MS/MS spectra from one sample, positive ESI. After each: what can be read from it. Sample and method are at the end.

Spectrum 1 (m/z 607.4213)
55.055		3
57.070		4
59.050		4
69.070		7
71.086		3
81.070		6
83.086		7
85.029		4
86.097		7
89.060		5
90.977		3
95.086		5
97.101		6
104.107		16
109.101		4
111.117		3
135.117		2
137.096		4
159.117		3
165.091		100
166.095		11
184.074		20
Peaks explained: 165.091 C10H13O2+, 83.086 C6H11+, 69.070 C5H9+. The ion is C35H59O8+. Likely class: Prenol lipids. Estimated probability 1.00. RT = 6.2 min

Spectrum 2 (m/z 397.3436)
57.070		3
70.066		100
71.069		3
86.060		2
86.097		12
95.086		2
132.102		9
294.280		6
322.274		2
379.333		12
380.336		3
Main product ions: 379.333 C23H43N2O2+, 86.097 C5H12N+, 70.066 C4H8N+. C23H45N2O3+; most likely C23H44N2O3 as [M+H]+. No structure assigned. Likely class: Carboxylic acids and derivatives. Estimated probability 0.76. RT = 5.8 min

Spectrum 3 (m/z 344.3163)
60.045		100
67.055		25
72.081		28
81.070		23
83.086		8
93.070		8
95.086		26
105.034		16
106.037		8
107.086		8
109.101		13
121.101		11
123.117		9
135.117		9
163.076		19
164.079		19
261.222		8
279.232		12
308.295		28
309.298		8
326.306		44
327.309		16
Main product ions: 326.306 C20H40NO2+, 60.045 C2H6NO+. C20H42NO3+; most likely C20H41NO3 as [M+H]+. No structure assigned. Estimated probability 0.98. RT = 4.7 min.
Chance of each structure for C20H41NO3 [M+H]+: 4-(hydroxymethyl)-2-methyl-6-tetradecyl-1,3-oxazinan-5-ol, CCCCCCCCCCCCCCC1OC(C)NC(CO)C1O (5%); something else (95%)

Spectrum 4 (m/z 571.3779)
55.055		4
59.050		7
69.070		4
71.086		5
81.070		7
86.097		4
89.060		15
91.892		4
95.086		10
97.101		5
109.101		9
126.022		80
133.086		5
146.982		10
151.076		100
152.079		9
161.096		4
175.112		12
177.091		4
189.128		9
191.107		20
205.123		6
Peaks explained: 191.107 C12H15O2+, 151.076 C9H11O2+, 126.022 C2H8NO3S+. C30H55N2O6S+; most likely C30H51NO6S as [M+NH4]+. No structure assigned. Likely class: Prenol lipids. Estimated probability 0.98. RT = 5.6 min.
Chance of each structure for C30H51NO6S [M+NH4]+: Cc1c(O)cc2c(c1C)OC(C)(CCCC(C)CCCC(C)CCCC(C)C(=O)NCCS(=O)(=O)O)CC2 (in silico) (15%); something else (85%)

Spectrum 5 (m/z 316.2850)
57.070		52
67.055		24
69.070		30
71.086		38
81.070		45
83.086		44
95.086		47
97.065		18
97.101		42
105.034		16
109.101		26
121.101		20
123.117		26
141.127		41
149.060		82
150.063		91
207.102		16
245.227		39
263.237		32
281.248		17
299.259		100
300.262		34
Main product ions: 299.259 C18H35O3+, 57.070 C4H9+. C18H38NO3+; most likely C18H34O3 as [M+NH4]+. No structure assigned. Likely class: Fatty Acyls. Estimated probability 0.94. RT = 6.0 min.
Chance of each structure for C18H34O3 [M+NH4]+: 10-Oxooctadecanoic acid, CCCCCCCCC(=O)CCCCCCCCC(=O)O (30%); FA 18:1+1O, CCCCCCCCC1OC1CCCCCCCC(=O)O (11%); something else (59%)

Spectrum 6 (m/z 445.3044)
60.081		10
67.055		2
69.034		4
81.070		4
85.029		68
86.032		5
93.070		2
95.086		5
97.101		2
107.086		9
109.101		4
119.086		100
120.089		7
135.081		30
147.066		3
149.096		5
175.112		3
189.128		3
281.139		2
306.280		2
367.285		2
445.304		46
The ion is C24H42N2NaO4+. This ion alone may not settle the call. Estimated probability 0.90. RT = 4.6 min

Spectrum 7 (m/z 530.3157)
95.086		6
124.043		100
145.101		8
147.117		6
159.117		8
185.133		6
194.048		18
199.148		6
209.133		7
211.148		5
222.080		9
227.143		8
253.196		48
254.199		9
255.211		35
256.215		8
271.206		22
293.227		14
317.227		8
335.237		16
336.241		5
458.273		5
Fragment formulas: 255.211 C19H27+, 253.196 C19H25+, 124.043 C3H10NO2S+. C27H48NO7S+; most likely C27H47NO7S as [M+H]+. No structure assigned. Likely class: Steroids and steroid derivatives. Estimated probability 0.92. RT = 3.5 min

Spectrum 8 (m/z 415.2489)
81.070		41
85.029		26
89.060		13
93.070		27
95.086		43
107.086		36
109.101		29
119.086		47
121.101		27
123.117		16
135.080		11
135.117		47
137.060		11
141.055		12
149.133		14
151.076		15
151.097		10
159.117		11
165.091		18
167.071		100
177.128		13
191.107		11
Fragments: 167.071 C9H11O3+, 135.117 C10H15+, 119.086 C9H11+, 95.086 C7H11+. The ion is C25H35O5+. Likely class: Prenol lipids. Estimated probability 0.98. RT = 5.4 min

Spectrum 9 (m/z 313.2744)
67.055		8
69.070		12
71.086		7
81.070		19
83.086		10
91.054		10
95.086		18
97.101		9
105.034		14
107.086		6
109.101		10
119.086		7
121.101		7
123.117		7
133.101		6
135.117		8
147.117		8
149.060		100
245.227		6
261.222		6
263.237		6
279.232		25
Assigned ions: 279.232 C18H31O2+, 109.101 C8H13+, 95.086 C7H11+, 83.086 C6H11+, 81.070 C6H9+, 69.070 C5H9+. Level 3: related to FA 18:1;O2, with +CH2 -O (-1.9793 Da). 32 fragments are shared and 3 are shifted. That gives C19H36O3 ([M+H]+). The scaffold is a hypothesis. RT = 5.7 min

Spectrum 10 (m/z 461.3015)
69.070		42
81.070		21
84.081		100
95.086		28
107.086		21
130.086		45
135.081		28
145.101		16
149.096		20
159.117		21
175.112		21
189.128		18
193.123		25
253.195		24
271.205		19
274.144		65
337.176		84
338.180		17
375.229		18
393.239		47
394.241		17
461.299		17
Fragment formulas: 337.176 C17H25N2O5+, 84.081 C5H10N+. The ion is C26H41N2O5+. Estimated probability 0.98. RT = 3.9 min

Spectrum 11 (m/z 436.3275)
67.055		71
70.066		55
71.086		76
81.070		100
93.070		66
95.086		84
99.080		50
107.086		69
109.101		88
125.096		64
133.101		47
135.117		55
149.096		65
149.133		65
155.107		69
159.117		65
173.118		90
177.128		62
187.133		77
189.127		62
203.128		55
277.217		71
Assigned ions: 173.118 C9H17O3+, 81.070 C6H9+. The ion is C22H46NO7+. Estimated probability 0.92. RT = 4.1 min

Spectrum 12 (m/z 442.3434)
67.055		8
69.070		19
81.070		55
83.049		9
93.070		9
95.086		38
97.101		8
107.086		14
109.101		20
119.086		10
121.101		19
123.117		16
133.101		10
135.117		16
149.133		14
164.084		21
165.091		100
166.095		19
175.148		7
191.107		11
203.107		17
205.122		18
Main product ions: 165.091 C10H13O2+, 95.086 C7H11+, 81.070 C6H9+. Formula only (level 4): C27H43N3O2, [M+H]+. RT = 7.3 min

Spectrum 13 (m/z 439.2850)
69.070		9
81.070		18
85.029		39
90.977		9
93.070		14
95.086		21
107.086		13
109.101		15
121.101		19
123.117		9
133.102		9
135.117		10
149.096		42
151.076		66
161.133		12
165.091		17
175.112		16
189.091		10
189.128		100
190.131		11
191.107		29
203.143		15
Peaks explained: 191.107 C12H15O2+, 189.128 C13H17O+, 151.076 C9H11O2+, 149.096 C10H13O+, 95.086 C7H11+, 85.029 C4H5O2+. The ion is C28H39O4+. Estimated probability 0.93. RT = 5.7 min

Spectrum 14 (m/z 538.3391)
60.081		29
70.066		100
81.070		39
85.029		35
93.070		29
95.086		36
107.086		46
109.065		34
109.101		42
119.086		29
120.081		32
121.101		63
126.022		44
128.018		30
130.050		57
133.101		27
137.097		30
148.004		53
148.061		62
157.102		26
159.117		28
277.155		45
Main product ions: 148.061 C5H10NO4+, 130.050 C5H8NO3+, 107.086 C8H11+, 70.066 C4H8N+. C29H48NO8+; most likely C29H47NO8 as [M+H]+. No structure assigned. Likely class: Steroids and steroid derivatives. Estimated probability 0.90. RT = 3.5 min

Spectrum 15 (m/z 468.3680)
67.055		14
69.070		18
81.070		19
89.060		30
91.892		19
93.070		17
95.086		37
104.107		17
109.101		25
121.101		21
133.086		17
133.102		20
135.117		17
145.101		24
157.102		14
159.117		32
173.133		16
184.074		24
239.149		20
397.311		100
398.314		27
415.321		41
Fragment formulas: 415.321 C27H43O3+, 397.311 C27H41O2+. The ion is C27H50NO5+. Likely class: Steroids and steroid derivatives. Estimated probability 1.00. RT = 4.8 min

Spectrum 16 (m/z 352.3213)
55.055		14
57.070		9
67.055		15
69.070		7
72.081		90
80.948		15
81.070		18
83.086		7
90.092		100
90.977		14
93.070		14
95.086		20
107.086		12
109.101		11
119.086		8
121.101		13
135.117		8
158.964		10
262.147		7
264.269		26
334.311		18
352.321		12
C22H42NO2+; most likely C22H41NO2 as [M+H]+. No structure assigned. Estimated probability 0.87. RT = 6.1 min

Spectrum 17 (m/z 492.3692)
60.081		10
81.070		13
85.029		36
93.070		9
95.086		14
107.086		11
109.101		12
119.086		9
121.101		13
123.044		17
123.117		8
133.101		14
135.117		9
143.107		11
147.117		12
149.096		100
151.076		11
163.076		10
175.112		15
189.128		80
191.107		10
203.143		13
Peaks explained: 189.128 C13H17O+, 175.112 C12H15O+, 149.096 C10H13O+, 123.044 C7H7O2+, 95.086 C7H11+, 85.029 C4H5O2+. Ion formula probably C29H50NO5+. Estimated probability 0.78. RT = 4.2 min

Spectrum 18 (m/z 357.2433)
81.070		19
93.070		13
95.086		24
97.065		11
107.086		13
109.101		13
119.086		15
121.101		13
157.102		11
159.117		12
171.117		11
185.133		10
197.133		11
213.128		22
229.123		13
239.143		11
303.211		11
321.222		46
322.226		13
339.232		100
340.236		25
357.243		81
Peaks explained: 339.232 C23H31O2+, 321.222 C23H29O+, 213.128 C15H17O+, 95.086 C7H11+. The ion is C23H33O3+. Estimated probability 0.99. RT = 3.6 min

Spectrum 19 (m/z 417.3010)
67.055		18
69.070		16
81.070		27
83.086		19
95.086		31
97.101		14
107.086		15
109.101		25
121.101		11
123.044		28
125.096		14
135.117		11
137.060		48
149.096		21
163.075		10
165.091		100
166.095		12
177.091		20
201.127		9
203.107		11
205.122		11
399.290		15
Main product ions: 165.091 C10H13O2+, 137.060 C8H9O2+, 123.044 C7H7O2+, 95.086 C7H11+. Ion formula probably C26H41O4+. Estimated probability 0.76. RT = 5.8 min

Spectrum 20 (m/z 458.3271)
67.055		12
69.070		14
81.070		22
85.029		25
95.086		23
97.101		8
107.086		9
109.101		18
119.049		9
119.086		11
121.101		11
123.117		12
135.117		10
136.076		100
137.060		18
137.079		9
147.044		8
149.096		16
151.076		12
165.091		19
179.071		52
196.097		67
Peaks explained: 196.097 C10H14NO3+, 136.076 C8H10NO+. The ion is C28H44NO4+. Likely class: Carboxylic acids and derivatives. Estimated probability 0.99. RT = 6.3 min

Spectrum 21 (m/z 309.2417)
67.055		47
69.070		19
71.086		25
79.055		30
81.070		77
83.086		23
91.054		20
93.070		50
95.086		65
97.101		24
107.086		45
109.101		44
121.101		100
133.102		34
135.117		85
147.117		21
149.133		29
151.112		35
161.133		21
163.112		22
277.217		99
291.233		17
Main product ions: 277.217 C18H29O2+, 135.117 C10H15+, 81.070 C6H9+. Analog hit: FA 18:1;O methyl ester | [M+H-H2O]+ | delta +13.9793 | +O -H2. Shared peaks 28, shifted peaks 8. Ion formula C19H33O3+. Most simply CH2 oxidized to a carbonyl, position undetermined. The link is tentative. RT = 4.8 min

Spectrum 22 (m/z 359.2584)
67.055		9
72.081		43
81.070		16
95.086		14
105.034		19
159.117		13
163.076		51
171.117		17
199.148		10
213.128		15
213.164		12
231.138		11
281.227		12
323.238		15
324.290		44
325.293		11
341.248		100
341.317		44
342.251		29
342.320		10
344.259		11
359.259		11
Fragment formulas: 341.248 C23H33O2+, 163.076 C10H11O2+, 105.034 C7H5O+. The ion is C23H35O3+. Estimated probability 0.98. RT = 3.8 min

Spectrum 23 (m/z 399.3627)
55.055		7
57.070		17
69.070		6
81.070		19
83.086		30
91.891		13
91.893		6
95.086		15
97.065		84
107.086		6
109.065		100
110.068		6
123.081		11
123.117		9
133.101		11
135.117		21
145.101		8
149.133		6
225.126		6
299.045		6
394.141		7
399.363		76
Fragment formulas: 109.065 C7H9O+, 97.065 C6H9O+. C28H47O+; most likely C28H46O as [M+H]+. No structure assigned. Likely class: Steroids and steroid derivatives. Estimated probability 0.92. RT = 7.4 min.
Chance of each structure for C28H46O [M+H]+: campest-4-en-3-one, CC(C)C(C)CCC(C)C1CCC2C3CCC4=CC(=O)CCC4(C)C3CCC12C (60%); CCC(C)CCCC(C)C1CCC2C3CCC4=CC(=O)CCC4(C)C3CCC12C (3%); something else (37%)

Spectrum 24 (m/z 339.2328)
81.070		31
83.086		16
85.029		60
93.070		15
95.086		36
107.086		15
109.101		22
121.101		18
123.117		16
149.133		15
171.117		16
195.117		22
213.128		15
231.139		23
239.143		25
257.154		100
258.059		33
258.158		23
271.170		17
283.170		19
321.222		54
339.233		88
The ion is C23H31O2+. This ion alone may not settle the call. Estimated probability 0.93. May be an in-source fragment of scan 18. RT = 3.6 min

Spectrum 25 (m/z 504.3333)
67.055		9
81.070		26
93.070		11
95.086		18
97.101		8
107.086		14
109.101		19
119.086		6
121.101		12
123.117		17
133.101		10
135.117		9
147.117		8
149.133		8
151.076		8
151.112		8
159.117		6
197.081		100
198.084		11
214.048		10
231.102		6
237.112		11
Peaks explained: 197.081 C10H13O4+, 123.117 C9H15+, 109.101 C8H13+, 107.086 C8H11+, 95.086 C7H11+, 81.070 C6H9+. The ion is C29H46NO6+. Estimated probability 0.92. RT = 6.4 min

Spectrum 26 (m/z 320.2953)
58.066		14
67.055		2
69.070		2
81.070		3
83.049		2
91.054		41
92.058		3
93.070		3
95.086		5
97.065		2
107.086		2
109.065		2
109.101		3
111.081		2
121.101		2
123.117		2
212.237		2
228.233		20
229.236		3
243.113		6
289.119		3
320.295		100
Main product ions: 228.233 C14H30NO+, 109.101 C8H13+, 95.086 C7H11+, 91.054 C7H7+, 81.070 C6H9+, 58.066 C3H8N+. C21H38NO+; most likely C21H38NO as [M]+. No structure assigned. Likely class: Benzene and substituted derivatives. Estimated probability 0.92. RT = 3.7 min.
Chance of each structure for C21H38NO [M]+: benzyl-(12-hydroxydodecyl)-dimethylazanium, C[N+](C)(CCCCCCCCCCCCO)Cc1ccccc1 (45%); something else (55%)

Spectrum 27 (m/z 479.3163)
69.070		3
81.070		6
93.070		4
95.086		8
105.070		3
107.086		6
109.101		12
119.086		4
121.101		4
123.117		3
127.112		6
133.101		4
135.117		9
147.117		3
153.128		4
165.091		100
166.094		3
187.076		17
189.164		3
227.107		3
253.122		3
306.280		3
Ion formula probably C31H43O4+. This ion alone may not settle the call. Estimated probability 0.66. RT = 6.4 min

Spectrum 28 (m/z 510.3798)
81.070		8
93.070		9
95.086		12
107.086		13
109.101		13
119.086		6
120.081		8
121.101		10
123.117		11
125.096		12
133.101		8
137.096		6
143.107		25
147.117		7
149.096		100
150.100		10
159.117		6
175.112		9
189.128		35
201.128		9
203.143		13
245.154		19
Ion formula probably C29H52NO6+. Estimated probability 0.78. RT = 3.7 min

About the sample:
Sample origin: Mus musculus
Instrument: Q Exactive
Material: feces
Method: C18 positive mode DDA Q Exactive
Data set: Maternal Infant Mouse Antibiotics
MassIVE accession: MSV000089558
